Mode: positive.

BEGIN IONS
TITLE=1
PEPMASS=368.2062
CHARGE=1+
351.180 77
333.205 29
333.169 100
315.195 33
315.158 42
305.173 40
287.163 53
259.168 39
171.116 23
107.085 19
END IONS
Likely formula C19H26O6 ([M+NH4]+, ion C19H30NO6+). Estimated probability 0.95. Observed at 445 s.
Peak assignments: 107.085 C8H11+; 171.116 C13H15+; 259.168 C17H23O2+; 287.163 C18H23O3+ (CH7NO3 lost); 305.173 C18H25O4+ (CH5NO2 lost); 315.158 C19H23O4+ (2 H2O + NH3 lost); 333.169 C19H25O5+ (H2O + NH3 lost); 351.180 C19H27O6+ (NH3 lost)

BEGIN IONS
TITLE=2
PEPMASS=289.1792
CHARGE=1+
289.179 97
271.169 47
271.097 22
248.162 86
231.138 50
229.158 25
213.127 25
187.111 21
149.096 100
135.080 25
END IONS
Composition C18H25O3+; not identified further. Estimated probability 1.00. Observed at 444 s.
Peak assignments: 135.080 C9H11O+; 149.096 C10H13O+; 187.111 C13H15O+; 213.127 C15H17O+ (C3H8O2 lost); 229.158 C16H21O+ (C2H4O2 lost); 231.138 C15H19O2+ (C3H6O lost); 271.169 C18H23O2+ (H2O lost); 289.179 precursor

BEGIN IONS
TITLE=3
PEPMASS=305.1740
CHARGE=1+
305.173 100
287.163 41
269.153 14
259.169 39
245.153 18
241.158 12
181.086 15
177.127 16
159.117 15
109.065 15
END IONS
Composition C18H25O4+; not identified further. Estimated probability 1.00. Observed at 450 s.
Peak assignments: 109.065 C7H9O+; 159.117 C12H15+; 177.127 C12H17O+; 181.086 C10H13O3+; 241.158 C17H21O+ (CH2O2 + H2O lost); 245.153 C16H21O2+ (C2H4O2 lost); 259.169 C17H23O2+ (CH2O2 lost); 269.153 C18H21O2+ (2 H2O lost); 287.163 C18H23O3+ (H2O lost); 305.173 precursor

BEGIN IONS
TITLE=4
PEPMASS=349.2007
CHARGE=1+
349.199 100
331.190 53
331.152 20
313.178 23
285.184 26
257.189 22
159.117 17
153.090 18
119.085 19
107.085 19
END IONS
Composition C20H29O5+; not identified further. Estimated probability 1.00. Observed at 452 s.
Peak assignments: 107.085 C8H11+; 119.085 C9H11+; 153.090 C9H13O2+; 159.117 C12H15+; 257.189 C18H25O+ (C2H4O4 lost); 285.184 C19H25O2+ (CH2O2 + H2O lost); 313.178 C20H25O3+ (2 H2O lost); 331.190 C20H27O4+ (H2O lost); 349.199 precursor

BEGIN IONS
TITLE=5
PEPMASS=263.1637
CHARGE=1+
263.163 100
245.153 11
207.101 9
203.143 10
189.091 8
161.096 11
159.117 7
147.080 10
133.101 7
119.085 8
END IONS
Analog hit: artemisinin | CC1CCC2C(C)C(=O)OC3OC4(C)CCC1C32OO4 | [M+H-H2O]+ | delta -1.9793 | +CH2 -O. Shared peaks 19, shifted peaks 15. That gives C16H23O3+. The link is tentative. Observed at 451 s.
Peak assignments: 119.085 C9H11+; 147.080 C10H11O+; 159.117 C12H15+; 161.096 C11H13O+; 189.091 C12H13O2+ (C4H10O lost); 203.143 C14H19O+ (C2H4O2 lost); 207.101 C12H15O3+ (C4H8 lost); 245.153 C16H21O2+ (H2O lost); 263.163 precursor

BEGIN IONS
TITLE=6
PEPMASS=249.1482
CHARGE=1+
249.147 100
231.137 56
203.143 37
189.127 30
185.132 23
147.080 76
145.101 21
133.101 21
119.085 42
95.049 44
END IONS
Likely formula C15H20O3 ([M+H]+, ion C15H21O3+). Estimated probability 0.80. Observed at 451 s.
Peak assignments: 95.049 C6H7O+; 119.085 C9H11+; 147.080 C10H11O+; 185.132 C14H17+ (CH2O2 + H2O lost); 189.127 C13H17O+ (C2H4O2 lost); 203.143 C14H19O+ (CH2O2 lost); 231.137 C15H19O2+ (H2O lost); 249.147 precursor

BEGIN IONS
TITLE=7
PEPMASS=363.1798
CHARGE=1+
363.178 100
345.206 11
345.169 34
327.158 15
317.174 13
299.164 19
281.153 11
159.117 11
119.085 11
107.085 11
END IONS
Likely formula C20H26O6 ([M+H]+, ion C20H27O6+). Estimated probability 0.90. Observed at 440 s.
Peak assignments: 107.085 C8H11+; 119.085 C9H11+; 159.117 C12H15+; 281.153 C19H21O2+ (CH6O4 lost); 299.164 C19H23O3+ (CH2O2 + H2O lost); 317.174 C19H25O4+ (CH2O2 lost); 327.158 C20H23O4+ (2 H2O lost); 345.169 C20H25O5+ (H2O lost); 363.178 precursor

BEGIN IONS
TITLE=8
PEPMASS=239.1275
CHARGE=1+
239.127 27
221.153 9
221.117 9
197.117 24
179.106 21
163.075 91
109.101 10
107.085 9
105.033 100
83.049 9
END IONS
Likely formula C13H18O4 ([M+H]+, ion C13H19O4+). Class: Benzene and substituted derivatives. Estimated probability 0.98. Observed at 447 s.
Peak assignments: 83.049 C5H7O+; 105.033 C7H5O+; 107.085 C8H11+; 109.101 C8H13+; 163.075 C10H11O2+ (C3H8O2 lost); 179.106 C11H15O2+ (C2H4O2 lost); 197.117 C11H17O3+ (C2H2O lost); 221.117 C13H17O3+ (H2O lost); 239.127 precursor

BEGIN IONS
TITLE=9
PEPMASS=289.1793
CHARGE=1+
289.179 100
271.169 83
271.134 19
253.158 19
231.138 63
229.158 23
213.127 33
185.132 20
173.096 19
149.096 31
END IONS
Composition C18H25O3+; not identified further. Estimated probability 1.00. Observed at 449 s.
Peak assignments: 149.096 C10H13O+; 173.096 C12H13O+; 185.132 C14H17+; 213.127 C15H17O+ (C3H8O2 lost); 229.158 C16H21O+ (C2H4O2 lost); 231.138 C15H19O2+ (C3H6O lost); 253.158 C18H21O+ (2 H2O lost); 271.169 C18H23O2+ (H2O lost); 289.179 precursor

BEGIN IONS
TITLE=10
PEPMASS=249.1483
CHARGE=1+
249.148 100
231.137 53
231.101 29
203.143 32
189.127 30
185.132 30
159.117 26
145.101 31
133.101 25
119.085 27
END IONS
Likely formula C15H20O3 ([M+H]+, ion C15H21O3+). Class: Prenol lipids. Estimated probability 0.81. Observed at 444 s.
Peak assignments: 119.085 C9H11+; 159.117 C12H15+ (C3H6O3 lost); 185.132 C14H17+ (CH2O2 + H2O lost); 189.127 C13H17O+ (C2H4O2 lost); 203.143 C14H19O+ (CH2O2 lost); 231.137 C15H19O2+ (H2O lost); 249.148 precursor

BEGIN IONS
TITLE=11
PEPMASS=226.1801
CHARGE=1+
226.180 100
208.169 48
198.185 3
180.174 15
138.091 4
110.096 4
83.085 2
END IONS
Likely formula C13H23NO2 ([M+H]+, ion C13H24NO2+). Estimated probability 0.87. Observed at 443 s.
Peak assignments: 83.085 C6H11+; 110.096 C7H12N+; 138.091 C8H12NO+ (C5H12O lost); 180.174 C12H22N+ (CH2O2 lost); 198.185 C12H24NO+ (CO lost); 208.169 C13H22NO+ (H2O lost); 226.180 precursor

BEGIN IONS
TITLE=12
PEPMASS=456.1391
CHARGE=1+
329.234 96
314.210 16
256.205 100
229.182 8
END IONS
Unassigned. Observed at 442 s.

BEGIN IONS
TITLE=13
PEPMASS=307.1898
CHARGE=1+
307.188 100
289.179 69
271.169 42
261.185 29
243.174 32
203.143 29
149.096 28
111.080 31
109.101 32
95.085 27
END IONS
Composition C18H27O4+; not identified further. Estimated probability 1.00. Observed at 449 s.
Peak assignments: 95.085 C7H11+; 109.101 C8H13+; 111.080 C7H11O+; 149.096 C10H13O+; 203.143 C14H19O+; 243.174 C17H23O+ (CH2O2 + H2O lost); 261.185 C17H25O2+ (CH2O2 lost); 271.169 C18H23O2+ (2 H2O lost); 289.179 C18H25O3+ (H2O lost); 307.188 precursor

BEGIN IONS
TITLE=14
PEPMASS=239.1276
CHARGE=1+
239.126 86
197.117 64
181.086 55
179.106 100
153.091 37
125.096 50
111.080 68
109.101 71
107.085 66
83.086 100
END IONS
Likely formula C13H18O4 ([M+H]+, ion C13H19O4+). Class: Benzene and substituted derivatives. Estimated probability 0.96. Observed at 441 s.
Peak assignments: 83.086 C6H11+; 107.085 C8H11+; 109.101 C8H13+; 111.080 C7H11O+; 125.096 C8H13O+; 153.091 C9H13O2+ (C4H6O2 lost); 179.106 C11H15O2+ (C2H4O2 lost); 181.086 C10H13O3+ (C3H6O lost); 197.117 C11H17O3+ (C2H2O lost); 239.126 precursor

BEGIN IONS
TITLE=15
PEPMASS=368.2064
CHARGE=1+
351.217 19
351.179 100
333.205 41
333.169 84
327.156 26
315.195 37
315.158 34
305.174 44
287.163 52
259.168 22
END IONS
Likely formula C19H26O6 ([M+NH4]+, ion C19H30NO6+). Estimated probability 0.95. Observed at 452 s.
Peak assignments: 259.168 C17H23O2+; 287.163 C18H23O3+ (CH7NO3 lost); 305.174 C18H25O4+ (CH5NO2 lost); 315.158 C19H23O4+ (2 H2O + NH3 lost); 333.169 C19H25O5+ (H2O + NH3 lost); 351.179 C19H27O6+ (NH3 lost)

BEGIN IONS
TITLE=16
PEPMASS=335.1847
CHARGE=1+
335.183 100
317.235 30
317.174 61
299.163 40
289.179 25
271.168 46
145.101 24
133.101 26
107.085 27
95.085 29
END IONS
Composition C19H27O5+; not identified further. Estimated probability 1.00. Observed at 441 s.
Peak assignments: 95.085 C7H11+; 107.085 C8H11+; 271.168 C18H23O2+ (CH2O2 + H2O lost); 289.179 C18H25O3+ (CH2O2 lost); 299.163 C19H23O3+ (2 H2O lost); 317.174 C19H25O4+ (H2O lost); 335.183 precursor

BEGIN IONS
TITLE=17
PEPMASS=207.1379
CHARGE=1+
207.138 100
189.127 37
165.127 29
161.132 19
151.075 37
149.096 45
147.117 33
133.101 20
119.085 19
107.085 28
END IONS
Composition C13H19O2+; not identified further. Estimated probability 1.00. Observed at 443 s.
Peak assignments: 107.085 C8H11+; 119.085 C9H11+ (C4H8O2 lost); 147.117 C11H15+ (C2H4O2 lost); 149.096 C10H13O+ (C3H6O lost); 151.075 C9H11O2+ (C4H8 lost); 161.132 C12H17+ (CH2O2 lost); 165.127 C11H17O+ (C2H2O lost); 189.127 C13H17O+ (H2O lost); 207.138 precursor

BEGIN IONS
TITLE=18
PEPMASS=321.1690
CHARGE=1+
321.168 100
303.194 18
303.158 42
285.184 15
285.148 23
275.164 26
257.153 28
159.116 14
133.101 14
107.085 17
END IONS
Likely formula C18H24O5 ([M+H]+, ion C18H25O5+). Estimated probability 0.90. Observed at 446 s.
Peak assignments: 107.085 C8H11+; 159.116 C12H15+; 257.153 C17H21O2+ (CH2O2 + H2O lost); 275.164 C17H23O3+ (CH2O2 lost); 285.148 C18H21O3+ (2 H2O lost); 303.158 C18H23O4+ (H2O lost); 321.168 precursor

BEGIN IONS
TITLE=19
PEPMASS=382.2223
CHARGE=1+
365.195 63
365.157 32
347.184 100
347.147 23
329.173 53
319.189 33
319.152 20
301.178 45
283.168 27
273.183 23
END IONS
Likely formula C20H28O6 ([M+NH4]+, ion C20H32NO6+). Estimated probability 0.98. Observed at 451 s.
Peak assignments: 283.168 C19H23O2+ (CH9NO4 lost); 319.189 C19H27O4+ (CH5NO2 lost); 347.184 C20H27O5+ (H2O + NH3 lost); 365.195 C20H29O6+ (NH3 lost)

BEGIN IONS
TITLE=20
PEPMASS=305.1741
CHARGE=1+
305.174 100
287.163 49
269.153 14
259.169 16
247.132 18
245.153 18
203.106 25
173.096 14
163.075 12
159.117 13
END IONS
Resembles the [M+H]+ spectrum of parthenolide (C=C1C(=O)OC2C1CCC(C)=CCCC1(C)OC21, m/z 249.1485); the precursor differs by +C3H4O. (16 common, 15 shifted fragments) Ion C18H25O4+, neutral C18H24O4. The scaffold is a hypothesis. Observed at 443 s.
Peak assignments: 159.117 C12H15+; 173.096 C12H13O+; 203.106 C13H15O2+; 245.153 C16H21O2+ (C2H4O2 lost); 247.132 C15H19O3+ (C3H6O lost); 259.169 C17H23O2+ (CH2O2 lost); 269.153 C18H21O2+ (2 H2O lost); 287.163 C18H23O3+ (H2O lost); 305.174 precursor
